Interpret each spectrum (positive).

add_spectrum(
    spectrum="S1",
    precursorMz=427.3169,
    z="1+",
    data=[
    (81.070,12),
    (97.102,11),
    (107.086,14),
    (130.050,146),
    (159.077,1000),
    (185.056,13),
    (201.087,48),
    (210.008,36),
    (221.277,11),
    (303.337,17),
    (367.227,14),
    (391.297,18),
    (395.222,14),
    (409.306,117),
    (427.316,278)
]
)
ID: Ion formula probably C23H43N2O5+. Retention time: 737 s.
Fragment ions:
427.316 C23H43N2O5+ precursor
409.306 C23H41N2O4+ (loss of H2O)
201.087 C8H13N2O4+
159.077 C6H11N2O3+
130.050 C5H8NO3+

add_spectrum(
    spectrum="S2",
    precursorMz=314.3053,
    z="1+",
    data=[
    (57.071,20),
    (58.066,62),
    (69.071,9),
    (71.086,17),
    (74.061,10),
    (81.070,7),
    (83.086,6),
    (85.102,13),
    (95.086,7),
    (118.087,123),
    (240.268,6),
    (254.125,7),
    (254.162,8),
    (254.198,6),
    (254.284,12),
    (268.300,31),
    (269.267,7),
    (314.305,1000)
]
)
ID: Likely formula C19H40NO2 ([M]+, ion C19H40NO2+). Retention time: 748 s.
Structure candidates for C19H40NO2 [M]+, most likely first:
(2-methoxy-2-oxoethyl)-dimethyl-tetradecylazanium, CCCCCCCCCCCCCC[N+](C)(C)CC(=O)OC: 34%
none of these: 66%
Fragment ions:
314.305 C19H40NO2+ precursor
268.300 C18H38N+ (loss of CH2O2)
254.284 C17H36N+ (loss of C2H4O2)
240.268 C16H34N+ (loss of C3H6O2)
118.087 C5H12NO2+
95.086 C7H11+
85.102 C6H13+
83.086 C6H11+
81.070 C6H9+
74.061 C3H8NO+
71.086 C5H11+
69.071 C5H9+
58.066 C3H8N+
57.071 C4H9+

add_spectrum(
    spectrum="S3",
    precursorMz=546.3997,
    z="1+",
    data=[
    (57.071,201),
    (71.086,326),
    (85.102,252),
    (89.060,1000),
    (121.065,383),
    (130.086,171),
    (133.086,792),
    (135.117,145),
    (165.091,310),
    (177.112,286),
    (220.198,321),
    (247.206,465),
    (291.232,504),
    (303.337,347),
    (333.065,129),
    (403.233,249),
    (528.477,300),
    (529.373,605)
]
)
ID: The ion is C29H56NO8+. Retention time: 751 s.
Fragment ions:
529.373 C29H53O8+ (loss of NH3)
403.233 C20H35O8+
291.232 C19H31O2+
247.206 C17H27O+
165.091 C10H13O2+
135.117 C10H15+
121.065 C8H9O+
85.102 C6H13+
71.086 C5H11+
57.071 C4H9+

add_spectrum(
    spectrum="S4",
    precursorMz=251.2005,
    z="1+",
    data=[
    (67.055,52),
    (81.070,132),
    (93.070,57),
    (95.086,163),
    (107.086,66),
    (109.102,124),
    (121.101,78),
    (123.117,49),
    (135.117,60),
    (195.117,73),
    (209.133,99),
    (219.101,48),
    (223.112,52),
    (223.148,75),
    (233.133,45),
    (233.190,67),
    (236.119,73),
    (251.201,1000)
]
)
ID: The ion is C16H27O2+. Retention time: 750 s.
Fragment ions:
251.201 C16H27O2+ precursor
233.190 C16H25O+ (loss of H2O)
135.117 C10H15+
123.117 C9H15+
121.101 C9H13+
109.102 C8H13+
107.086 C8H11+
95.086 C7H11+
93.070 C7H9+
81.070 C6H9+
67.055 C5H7+

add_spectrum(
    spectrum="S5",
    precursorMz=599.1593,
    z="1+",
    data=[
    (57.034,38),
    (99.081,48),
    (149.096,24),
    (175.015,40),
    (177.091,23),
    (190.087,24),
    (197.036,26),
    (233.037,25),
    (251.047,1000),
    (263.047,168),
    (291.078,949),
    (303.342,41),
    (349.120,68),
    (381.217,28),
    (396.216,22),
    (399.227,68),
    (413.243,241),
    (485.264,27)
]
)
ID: Likely formula C30H32O9P2 ([M+H]+, ion C30H33O9P2+). Likely class: Organic phosphoric acids and derivatives. Retention time: 739 s.
Structure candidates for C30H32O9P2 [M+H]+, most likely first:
CC(COP(=O)(Oc1ccccc1)Oc1ccccc1)OC(C)COP(=O)(Oc1ccccc1)Oc1ccccc1: 11%
O=P(OCCCOCCCOP(=O)(Oc1ccccc1)Oc1ccccc1)(Oc1ccccc1)Oc1ccccc1 (in silico): 6%
CC(COCC(C)OP(=O)(Oc1ccccc1)Oc1ccccc1)OP(=O)(Oc1ccccc1)Oc1ccccc1 (in silico): 4%
none of these: 79%
Fragment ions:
349.120 C18H22O5P+
291.078 C15H16O4P+
263.047 C13H12O4P+
251.047 C12H12O4P+
175.015 C6H8O4P+
99.081 C6H11O+

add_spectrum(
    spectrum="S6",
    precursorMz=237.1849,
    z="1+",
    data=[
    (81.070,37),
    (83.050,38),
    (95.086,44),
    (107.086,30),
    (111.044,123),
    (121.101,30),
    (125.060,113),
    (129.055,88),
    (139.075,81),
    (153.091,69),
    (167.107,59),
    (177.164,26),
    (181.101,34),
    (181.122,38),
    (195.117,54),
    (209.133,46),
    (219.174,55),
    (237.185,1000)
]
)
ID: The ion is C15H25O2+. Retention time: 736 s.
Fragment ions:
237.185 C15H25O2+ precursor
219.174 C15H23O+ (loss of H2O)
181.122 C11H17O2+ (loss of C4H8)
177.164 C13H21+ (loss of C2H4O2)
167.107 C10H15O2+ (loss of C5H10)
153.091 C9H13O2+ (loss of C6H12)
139.075 C8H11O2+ (loss of C7H14)
125.060 C7H9O2+
121.101 C9H13+
111.044 C6H7O2+
107.086 C8H11+
95.086 C7H11+
83.050 C5H7O+
81.070 C6H9+

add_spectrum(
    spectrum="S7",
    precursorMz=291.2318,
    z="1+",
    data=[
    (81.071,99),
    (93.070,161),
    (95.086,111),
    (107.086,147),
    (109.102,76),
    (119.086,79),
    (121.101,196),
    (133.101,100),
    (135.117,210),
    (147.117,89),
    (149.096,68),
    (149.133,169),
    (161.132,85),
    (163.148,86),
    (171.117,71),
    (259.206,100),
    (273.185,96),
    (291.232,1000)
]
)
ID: The ion is C19H31O2+. Likely class: Fatty Acyls. Retention time: 734 s.
Fragment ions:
291.232 C19H31O2+ precursor
259.206 C18H27O+ (loss of CH4O)
163.148 C12H19+
161.132 C12H17+
149.133 C11H17+
149.096 C10H13O+
147.117 C11H15+
135.117 C10H15+
133.101 C10H13+
121.101 C9H13+
119.086 C9H11+
109.102 C8H13+
107.086 C8H11+
95.086 C7H11+
93.070 C7H9+
81.071 C6H9+

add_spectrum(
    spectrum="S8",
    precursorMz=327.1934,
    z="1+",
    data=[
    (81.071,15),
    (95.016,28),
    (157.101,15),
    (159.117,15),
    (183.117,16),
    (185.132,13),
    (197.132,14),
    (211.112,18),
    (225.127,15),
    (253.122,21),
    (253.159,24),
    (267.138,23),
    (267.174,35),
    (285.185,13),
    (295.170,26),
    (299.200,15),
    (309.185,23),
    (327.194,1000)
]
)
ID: The ion is C19H28NaO3+. This ion alone may not settle the call. Retention time: 744 s.
Fragment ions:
327.194 C19H28NaO3+ precursor
285.185 C19H25O2+ (loss of H3NaO)
267.174 C19H23O+ (loss of H5NaO2)
253.159 C18H21O+ (loss of CH7NaO2)
225.127 C16H17O+
197.132 C15H17+
185.132 C14H17+
183.117 C14H15+
159.117 C12H15+
157.101 C12H13+
81.071 C6H9+

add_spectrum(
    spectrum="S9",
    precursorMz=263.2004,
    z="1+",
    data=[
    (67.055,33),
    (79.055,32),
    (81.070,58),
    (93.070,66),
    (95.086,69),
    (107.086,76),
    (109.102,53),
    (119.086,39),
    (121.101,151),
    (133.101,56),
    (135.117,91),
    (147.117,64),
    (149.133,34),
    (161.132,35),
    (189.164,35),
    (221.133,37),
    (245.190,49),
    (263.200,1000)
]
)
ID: The ion is C17H27O2+. Retention time: 753 s.
Fragment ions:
263.200 C17H27O2+ precursor
245.190 C17H25O+ (loss of H2O)
189.164 C14H21+ (loss of C3H6O2)
161.132 C12H17+
149.133 C11H17+
147.117 C11H15+
135.117 C10H15+
133.101 C10H13+
121.101 C9H13+
119.086 C9H11+
109.102 C8H13+
107.086 C8H11+
95.086 C7H11+
93.070 C7H9+
81.070 C6H9+
79.055 C6H7+
67.055 C5H7+

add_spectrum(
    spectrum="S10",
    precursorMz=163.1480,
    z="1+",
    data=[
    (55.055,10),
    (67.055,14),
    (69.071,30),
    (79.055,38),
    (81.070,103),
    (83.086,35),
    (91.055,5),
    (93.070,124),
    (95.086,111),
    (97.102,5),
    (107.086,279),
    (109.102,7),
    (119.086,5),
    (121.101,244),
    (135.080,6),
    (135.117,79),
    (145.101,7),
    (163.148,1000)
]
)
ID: The ion is C12H19+. Retention time: 750 s.
Fragment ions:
163.148 C12H19+ precursor
135.117 C10H15+ (loss of C2H4)
121.101 C9H13+ (loss of C3H6)
107.086 C8H11+ (loss of C4H8)
95.086 C7H11+ (loss of C5H8)
93.070 C7H9+ (loss of C5H10)
83.086 C6H11+ (loss of C6H8)
81.070 C6H9+ (loss of C6H10)
79.055 C6H7+ (loss of C6H12)
69.071 C5H9+ (loss of C7H10)
67.055 C5H7+ (loss of C7H12)

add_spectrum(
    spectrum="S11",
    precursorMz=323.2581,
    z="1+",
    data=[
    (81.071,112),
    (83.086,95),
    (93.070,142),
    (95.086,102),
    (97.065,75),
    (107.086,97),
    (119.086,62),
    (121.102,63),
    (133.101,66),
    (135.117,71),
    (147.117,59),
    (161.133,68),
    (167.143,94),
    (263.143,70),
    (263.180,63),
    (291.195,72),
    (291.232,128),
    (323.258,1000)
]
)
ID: The ion is C20H35O3+. Retention time: 739 s.
Fragment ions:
323.258 C20H35O3+ precursor
291.232 C19H31O2+ (loss of CH4O)
167.143 C11H19O+
161.133 C12H17+
147.117 C11H15+
135.117 C10H15+
133.101 C10H13+
121.102 C9H13+
119.086 C9H11+
107.086 C8H11+
97.065 C6H9O+
95.086 C7H11+
93.070 C7H9+
83.086 C6H11+
81.071 C6H9+

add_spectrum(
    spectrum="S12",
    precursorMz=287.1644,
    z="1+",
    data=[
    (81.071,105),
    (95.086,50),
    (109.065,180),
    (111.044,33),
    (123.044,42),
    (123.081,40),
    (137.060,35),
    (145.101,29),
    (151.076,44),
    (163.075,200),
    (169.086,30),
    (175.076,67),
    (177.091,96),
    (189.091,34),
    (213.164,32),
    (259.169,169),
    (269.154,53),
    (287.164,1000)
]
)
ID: The ion is C18H23O3+. Retention time: 741 s.
Fragment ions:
287.164 C18H23O3+ precursor
269.154 C18H21O2+ (loss of H2O)
259.169 C17H23O2+ (loss of CO)
213.164 C16H21+ (loss of C2H2O3)
189.091 C12H13O2+ (loss of C6H10O)
177.091 C11H13O2+
175.076 C11H11O2+
169.086 C9H13O3+
163.075 C10H11O2+
151.076 C9H11O2+
145.101 C11H13+
137.060 C8H9O2+
123.081 C8H11O+
123.044 C7H7O2+
111.044 C6H7O2+
109.065 C7H9O+
95.086 C7H11+
81.071 C6H9+

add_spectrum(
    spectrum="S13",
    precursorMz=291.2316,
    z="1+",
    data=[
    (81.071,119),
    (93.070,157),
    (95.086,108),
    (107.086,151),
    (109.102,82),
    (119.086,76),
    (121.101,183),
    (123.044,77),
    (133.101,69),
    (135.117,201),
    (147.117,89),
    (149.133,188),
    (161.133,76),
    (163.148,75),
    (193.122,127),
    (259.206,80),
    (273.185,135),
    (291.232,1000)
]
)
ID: The ion is C19H31O2+. Likely class: Fatty Acyls. Retention time: 754 s.
Fragment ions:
291.232 C19H31O2+ precursor
259.206 C18H27O+ (loss of CH4O)
193.122 C12H17O2+ (loss of C7H14)
163.148 C12H19+
161.133 C12H17+
149.133 C11H17+
147.117 C11H15+
135.117 C10H15+
133.101 C10H13+
123.044 C7H7O2+
121.101 C9H13+
119.086 C9H11+
109.102 C8H13+
107.086 C8H11+
95.086 C7H11+
93.070 C7H9+
81.071 C6H9+

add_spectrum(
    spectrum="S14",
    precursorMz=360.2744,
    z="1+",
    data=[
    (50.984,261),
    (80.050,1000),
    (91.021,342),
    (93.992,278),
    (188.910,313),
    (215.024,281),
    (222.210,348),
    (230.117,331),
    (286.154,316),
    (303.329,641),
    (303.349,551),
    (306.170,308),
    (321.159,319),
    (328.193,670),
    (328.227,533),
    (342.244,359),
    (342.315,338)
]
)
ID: No confident match or formula. Retention time: 738 s.

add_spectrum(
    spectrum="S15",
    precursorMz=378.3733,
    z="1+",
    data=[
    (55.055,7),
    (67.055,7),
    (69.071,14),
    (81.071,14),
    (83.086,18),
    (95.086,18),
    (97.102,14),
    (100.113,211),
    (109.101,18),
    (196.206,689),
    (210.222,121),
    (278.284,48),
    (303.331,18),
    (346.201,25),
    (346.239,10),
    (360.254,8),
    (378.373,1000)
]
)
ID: The ion is C25H48NO+. Retention time: 734 s.
Fragment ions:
378.373 C25H48NO+ precursor
278.284 C19H36N+
210.222 C14H28N+
196.206 C13H26N+
100.113 C6H14N+

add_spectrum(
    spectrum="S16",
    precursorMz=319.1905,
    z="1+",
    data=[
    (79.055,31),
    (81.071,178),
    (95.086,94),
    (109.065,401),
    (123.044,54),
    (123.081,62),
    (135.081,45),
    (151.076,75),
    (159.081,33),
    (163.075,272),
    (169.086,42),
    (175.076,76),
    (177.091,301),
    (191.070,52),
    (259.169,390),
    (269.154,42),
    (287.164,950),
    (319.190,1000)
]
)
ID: The ion is C19H27O4+. Retention time: 740 s.
Fragment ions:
319.190 C19H27O4+ precursor
287.164 C18H23O3+ (loss of CH4O)
269.154 C18H21O2+ (loss of CH6O2)
259.169 C17H23O2+ (loss of C2H4O2)
191.070 C11H11O3+
177.091 C11H13O2+
175.076 C11H11O2+
169.086 C9H13O3+
163.075 C10H11O2+
151.076 C9H11O2+
135.081 C9H11O+
123.081 C8H11O+
123.044 C7H7O2+
109.065 C7H9O+
95.086 C7H11+
81.071 C6H9+

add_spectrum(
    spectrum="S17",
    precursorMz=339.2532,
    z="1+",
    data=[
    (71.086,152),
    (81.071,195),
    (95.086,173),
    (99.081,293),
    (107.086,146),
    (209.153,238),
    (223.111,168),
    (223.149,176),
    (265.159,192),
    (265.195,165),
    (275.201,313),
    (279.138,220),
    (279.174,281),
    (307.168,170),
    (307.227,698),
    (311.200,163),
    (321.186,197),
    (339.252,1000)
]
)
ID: The ion is C20H35O4+. Retention time: 742 s.
Structure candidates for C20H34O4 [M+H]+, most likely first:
Kirenol, CC1(C(O)CO)C=C2CCC3C(C)(CO)CC(O)CC3(C)C2CC1: 19%
aphidicolin, CC1(CO)C(O)CCC2(C)C1CCC1CC3CC12CCC3(O)CO: 9%
12beta-hydroxycyclooctatin, CC(C)C1CC(O)C2(C)CC3C(CO)CC(O)C3C(C)(O)CC=C12: 4%
none of these: 68%
Fragment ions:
339.252 C20H35O4+ precursor
307.227 C19H31O3+ (loss of CH4O)
275.201 C18H27O2+ (loss of C2H8O2)
223.149 C17H19+
209.153 C13H21O2+
107.086 C8H11+
99.081 C6H11O+
95.086 C7H11+
81.071 C6H9+
71.086 C5H11+

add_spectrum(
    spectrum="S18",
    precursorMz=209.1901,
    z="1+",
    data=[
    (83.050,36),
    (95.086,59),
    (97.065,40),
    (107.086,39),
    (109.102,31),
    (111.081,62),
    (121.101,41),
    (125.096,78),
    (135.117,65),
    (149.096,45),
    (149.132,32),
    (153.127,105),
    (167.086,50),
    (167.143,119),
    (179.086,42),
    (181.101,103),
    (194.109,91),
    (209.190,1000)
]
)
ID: The ion is C14H25O+. Likely class: Organooxygen compounds. Retention time: 731 s.
Structure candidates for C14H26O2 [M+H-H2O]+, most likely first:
2,4,7,9-Tetramethyl-5-decyne-4,7-diol, CC(C)CC(C)(O)C#CC(C)(O)CC(C)C: 20%
none of these: 80%
Fragment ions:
209.190 C14H25O+ precursor
167.143 C11H19O+ (loss of C3H6)
153.127 C10H17O+ (loss of C4H8)
149.132 C11H17+ (loss of C3H8O)
135.117 C10H15+ (loss of C4H10O)
125.096 C8H13O+ (loss of C6H12)
121.101 C9H13+ (loss of C5H12O)
111.081 C7H11O+ (loss of C7H14)
109.102 C8H13+
107.086 C8H11+
97.065 C6H9O+
95.086 C7H11+
83.050 C5H7O+

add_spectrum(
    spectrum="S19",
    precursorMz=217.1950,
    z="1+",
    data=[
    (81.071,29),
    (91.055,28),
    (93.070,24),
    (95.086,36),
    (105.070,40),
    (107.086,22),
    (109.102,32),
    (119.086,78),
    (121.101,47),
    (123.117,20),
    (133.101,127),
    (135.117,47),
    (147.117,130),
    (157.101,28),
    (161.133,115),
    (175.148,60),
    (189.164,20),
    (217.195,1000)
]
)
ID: The ion is C16H25+. Retention time: 752 s.
Fragment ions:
217.195 C16H25+ precursor
189.164 C14H21+ (loss of C2H4)
175.148 C13H19+ (loss of C3H6)
161.133 C12H17+ (loss of C4H8)
147.117 C11H15+ (loss of C5H10)
135.117 C10H15+ (loss of C6H10)
133.101 C10H13+ (loss of C6H12)
123.117 C9H15+ (loss of C7H10)
121.101 C9H13+ (loss of C7H12)
119.086 C9H11+ (loss of C7H14)
109.102 C8H13+
107.086 C8H11+
105.070 C8H9+
95.086 C7H11+
93.070 C7H9+
91.055 C7H7+
81.071 C6H9+

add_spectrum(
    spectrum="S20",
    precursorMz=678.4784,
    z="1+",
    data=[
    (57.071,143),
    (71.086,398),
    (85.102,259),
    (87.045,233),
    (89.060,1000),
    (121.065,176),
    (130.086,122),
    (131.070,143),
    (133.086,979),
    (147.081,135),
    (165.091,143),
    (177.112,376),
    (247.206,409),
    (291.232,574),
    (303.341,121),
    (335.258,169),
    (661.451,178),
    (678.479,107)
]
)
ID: The ion is C35H68NO11+. Retention time: 744 s.
Fragment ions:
678.479 C35H68NO11+ precursor
661.451 C35H65O11+ (loss of NH3)
335.258 C21H35O3+
291.232 C19H31O2+
247.206 C17H27O+
177.112 C8H17O4+
165.091 C10H13O2+
147.081 C10H11O+
133.086 C6H13O3+
131.070 C6H11O3+
121.065 C8H9O+
89.060 C4H9O2+
87.045 C4H7O2+
85.102 C6H13+
71.086 C5H11+
57.071 C4H9+

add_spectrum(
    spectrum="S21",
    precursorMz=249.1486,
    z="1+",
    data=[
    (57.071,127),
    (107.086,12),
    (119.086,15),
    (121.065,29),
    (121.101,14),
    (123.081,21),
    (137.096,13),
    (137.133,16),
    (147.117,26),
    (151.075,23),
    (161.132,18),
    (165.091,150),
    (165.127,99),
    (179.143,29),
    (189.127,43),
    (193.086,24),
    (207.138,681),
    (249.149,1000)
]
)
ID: The ion is C15H21O3+. Retention time: 728 s.
Fragment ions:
249.149 C15H21O3+ precursor
207.138 C13H19O2+ (loss of C2H2O)
189.127 C13H17O+ (loss of C2H4O2)
179.143 C12H19O+ (loss of C3H2O2)
165.127 C11H17O+ (loss of C4H4O2)
165.091 C10H13O2+ (loss of C5H8O)
121.065 C8H9O+
57.071 C4H9+

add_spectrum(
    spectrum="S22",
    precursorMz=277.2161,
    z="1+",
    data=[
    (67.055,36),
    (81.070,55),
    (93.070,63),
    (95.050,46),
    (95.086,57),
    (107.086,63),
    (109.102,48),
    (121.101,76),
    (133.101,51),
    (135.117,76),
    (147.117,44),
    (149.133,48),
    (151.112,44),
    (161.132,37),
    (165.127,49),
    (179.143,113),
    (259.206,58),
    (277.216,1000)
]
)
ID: The ion is C18H29O2+. Retention time: 752 s.
Fragment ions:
277.216 C18H29O2+ precursor
259.206 C18H27O+ (loss of H2O)
179.143 C12H19O+ (loss of C6H10O)
165.127 C11H17O+
161.132 C12H17+
151.112 C10H15O+
149.133 C11H17+
147.117 C11H15+
135.117 C10H15+
133.101 C10H13+
121.101 C9H13+
109.102 C8H13+
107.086 C8H11+
95.086 C7H11+
95.050 C6H7O+
93.070 C7H9+
81.070 C6H9+
67.055 C5H7+

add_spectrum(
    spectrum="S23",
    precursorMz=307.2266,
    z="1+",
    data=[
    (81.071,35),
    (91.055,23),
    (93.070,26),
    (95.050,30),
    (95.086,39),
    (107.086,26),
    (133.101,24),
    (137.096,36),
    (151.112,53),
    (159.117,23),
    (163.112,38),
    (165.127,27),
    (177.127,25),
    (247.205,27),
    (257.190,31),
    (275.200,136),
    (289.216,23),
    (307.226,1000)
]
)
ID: The ion is C19H31O3+. Retention time: 753 s.
Structure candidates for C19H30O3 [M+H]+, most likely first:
CCC=CCC1C(=O)C=CC1CCCCCCCC(=O)OC: 10%
none of these: 90%
Fragment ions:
307.226 C19H31O3+ precursor
289.216 C19H29O2+ (loss of H2O)
275.200 C18H27O2+ (loss of CH4O)
257.190 C18H25O+ (loss of CH6O2)
247.205 C17H27O+ (loss of C2H4O2)
177.127 C12H17O+
165.127 C11H17O+
163.112 C11H15O+
159.117 C12H15+
151.112 C10H15O+
137.096 C9H13O+
133.101 C10H13+
107.086 C8H11+
95.086 C7H11+
95.050 C6H7O+
93.070 C7H9+
91.055 C7H7+
81.071 C6H9+

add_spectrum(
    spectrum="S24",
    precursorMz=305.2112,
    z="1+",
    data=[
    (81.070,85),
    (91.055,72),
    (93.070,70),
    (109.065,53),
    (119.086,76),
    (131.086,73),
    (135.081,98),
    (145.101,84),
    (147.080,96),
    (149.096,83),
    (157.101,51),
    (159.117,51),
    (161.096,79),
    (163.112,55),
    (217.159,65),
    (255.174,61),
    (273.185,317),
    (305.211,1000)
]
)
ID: The ion is C19H29O3+. Retention time: 736 s.
Fragment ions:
305.211 C19H29O3+ precursor
273.185 C18H25O2+ (loss of CH4O)
255.174 C18H23O+ (loss of CH6O2)
217.159 C15H21O+ (loss of C4H8O2)
163.112 C11H15O+
161.096 C11H13O+
159.117 C12H15+
157.101 C12H13+
149.096 C10H13O+
147.080 C10H11O+
145.101 C11H13+
135.081 C9H11O+
131.086 C10H11+
119.086 C9H11+
109.065 C7H9O+
93.070 C7H9+
91.055 C7H7+
81.070 C6H9+

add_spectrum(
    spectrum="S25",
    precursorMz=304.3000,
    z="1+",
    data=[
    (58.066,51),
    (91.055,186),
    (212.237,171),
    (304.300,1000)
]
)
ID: [M]+ of C21H38N: Benzododecinium, CCCCCCCCCCCC[N+](C)(C)Cc1ccccc1, or an isomer much like it. Likely class: Benzene and substituted derivatives. Retention time: 733 s.
Structure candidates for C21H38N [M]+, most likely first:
Benzododecinium, CCCCCCCCCCCC[N+](C)(C)Cc1ccccc1: 97%
none of these: 3%
Fragment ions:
304.300 C21H38N+ precursor
212.237 C14H30N+ (loss of C7H8)
91.055 C7H7+
58.066 C3H8N+

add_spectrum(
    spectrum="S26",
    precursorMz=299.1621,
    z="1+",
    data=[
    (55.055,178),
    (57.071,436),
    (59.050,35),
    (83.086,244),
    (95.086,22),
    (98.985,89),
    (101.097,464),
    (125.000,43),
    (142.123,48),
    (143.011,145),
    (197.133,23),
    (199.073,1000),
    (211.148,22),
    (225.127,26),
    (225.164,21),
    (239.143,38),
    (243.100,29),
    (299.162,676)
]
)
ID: C12H27O6P, seen as [M+H]+. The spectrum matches Bis(2-butoxyethyl) hydrogen phosphate, CCCCOCCOP(=O)(O)OCCOCCCC (MSI level 2). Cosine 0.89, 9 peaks. Retention time: 728 s.
Fragment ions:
299.162 C12H28O6P+ precursor
243.100 C8H20O6P+ (*OCCOP(=O)(O)OCCOCCCC)
199.073 C6H16O5P+ (*OP(=O)(O)OCCOCCCC)
143.011 C2H8O5P+
101.097 C6H13O+ (*CCOCCCC)
98.985 H4O4P+
83.086 C6H11+
59.050 C3H7O+
57.071 C4H9+ (*CCCC)
55.055 C4H7+

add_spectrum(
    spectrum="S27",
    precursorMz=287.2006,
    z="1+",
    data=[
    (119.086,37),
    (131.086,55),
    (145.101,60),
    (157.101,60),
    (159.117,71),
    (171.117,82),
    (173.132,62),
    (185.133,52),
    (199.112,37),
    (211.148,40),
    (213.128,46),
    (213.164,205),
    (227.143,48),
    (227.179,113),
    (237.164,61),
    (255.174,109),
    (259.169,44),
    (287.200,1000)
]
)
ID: The ion is C19H27O2+. Retention time: 748 s.
Fragment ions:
287.200 C19H27O2+ precursor
259.169 C17H23O2+ (loss of C2H4)
255.174 C18H23O+ (loss of CH4O)
237.164 C18H21+ (loss of CH6O2)
227.179 C17H23+ (loss of C2H4O2)
227.143 C16H19O+ (loss of C3H8O)
213.164 C16H21+ (loss of C3H6O2)
213.128 C15H17O+ (loss of C4H10O)
211.148 C16H19+ (loss of C3H8O2)
199.112 C14H15O+ (loss of C5H12O)
185.133 C14H17+
173.132 C13H17+
171.117 C13H15+
159.117 C12H15+
157.101 C12H13+
145.101 C11H13+
131.086 C10H11+
119.086 C9H11+

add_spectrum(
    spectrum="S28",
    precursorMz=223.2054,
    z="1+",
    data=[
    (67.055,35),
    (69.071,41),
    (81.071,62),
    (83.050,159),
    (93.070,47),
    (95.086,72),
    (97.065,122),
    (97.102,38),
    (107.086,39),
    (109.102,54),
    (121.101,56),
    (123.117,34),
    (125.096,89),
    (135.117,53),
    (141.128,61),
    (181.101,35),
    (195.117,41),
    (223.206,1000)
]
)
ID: The ion is C15H27O+. Retention time: 754 s.
Fragment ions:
223.206 C15H27O+ precursor
141.128 C9H17O+ (loss of C6H10)
135.117 C10H15+ (loss of C5H12O)
125.096 C8H13O+ (loss of C7H14)
123.117 C9H15+
121.101 C9H13+
109.102 C8H13+
107.086 C8H11+
97.102 C7H13+
97.065 C6H9O+
95.086 C7H11+
93.070 C7H9+
83.050 C5H7O+
81.071 C6H9+
69.071 C5H9+
67.055 C5H7+

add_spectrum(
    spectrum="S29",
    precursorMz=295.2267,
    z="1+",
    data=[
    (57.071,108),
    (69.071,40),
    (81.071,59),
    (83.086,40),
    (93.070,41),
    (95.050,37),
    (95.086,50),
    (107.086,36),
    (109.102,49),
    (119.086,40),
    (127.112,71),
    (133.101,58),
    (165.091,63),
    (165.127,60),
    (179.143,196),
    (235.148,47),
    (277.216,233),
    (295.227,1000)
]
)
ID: The ion is C18H31O3+. Retention time: 753 s.
Fragment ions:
295.227 C18H31O3+ precursor
277.216 C18H29O2+ (loss of H2O)
179.143 C12H19O+
165.127 C11H17O+
165.091 C10H13O2+
133.101 C10H13+
127.112 C8H15O+
119.086 C9H11+
109.102 C8H13+
107.086 C8H11+
95.086 C7H11+
95.050 C6H7O+
93.070 C7H9+
83.086 C6H11+
81.071 C6H9+
69.071 C5H9+
57.071 C4H9+

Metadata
Listed for the study as a whole: Synechococcus, environmental samples
Mass spectrometer: Orbitrap QExactive HF
Preparation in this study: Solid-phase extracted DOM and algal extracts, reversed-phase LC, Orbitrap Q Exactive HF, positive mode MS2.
Material: mixture of algal extract and marine DOM
Project: DOM Interlab-LCMS 2021 - lab15
Accession: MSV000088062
